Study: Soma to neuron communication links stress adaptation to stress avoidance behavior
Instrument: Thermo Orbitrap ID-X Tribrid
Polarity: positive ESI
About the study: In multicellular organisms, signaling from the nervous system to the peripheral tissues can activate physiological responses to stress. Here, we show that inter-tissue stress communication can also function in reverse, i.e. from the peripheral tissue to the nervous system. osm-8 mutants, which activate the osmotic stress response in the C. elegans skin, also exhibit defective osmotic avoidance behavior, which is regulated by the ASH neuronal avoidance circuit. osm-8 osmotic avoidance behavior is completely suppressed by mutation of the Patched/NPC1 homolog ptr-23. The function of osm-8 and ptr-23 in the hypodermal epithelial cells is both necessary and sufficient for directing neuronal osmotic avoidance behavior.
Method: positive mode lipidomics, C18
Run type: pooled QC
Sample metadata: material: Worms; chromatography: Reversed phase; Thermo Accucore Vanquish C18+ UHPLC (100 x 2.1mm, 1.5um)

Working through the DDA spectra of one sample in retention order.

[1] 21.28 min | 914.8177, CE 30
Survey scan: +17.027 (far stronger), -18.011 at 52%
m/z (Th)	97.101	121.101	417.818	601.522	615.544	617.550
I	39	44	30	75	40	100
assignment	C7H13+	C9H13+	-	-	-	C40H73O4+
Identity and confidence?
Ion C58H108NO6+, likely [M+NH4]+ of C58H104O6; structure open. Class: Glycerolipids.

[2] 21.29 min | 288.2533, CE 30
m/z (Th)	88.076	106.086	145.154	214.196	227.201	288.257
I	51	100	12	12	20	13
assignment	C4H10NO+	C4H12NO2+	-	-	-	-
What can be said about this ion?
[M+H]+ of C16H33NO3: Lauryl diethanolamide, CCCCCCCCCCCC(=O)N(CCO)CCO, or an isomer much like it. Class: Fatty Acyls.
Structure candidates for C16H33NO3 [M+H]+, most likely first: 16% Lauryl diethanolamide, CCCCCCCCCCCC(=O)N(CCO)CCO; 84% something else

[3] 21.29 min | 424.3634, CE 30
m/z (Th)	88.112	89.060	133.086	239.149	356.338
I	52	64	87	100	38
assignment	-	-	-	C10H23O6+	-
Annotation?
Ion formula C22H50NO6+; adduct and structure open. Class: Organooxygen compounds.
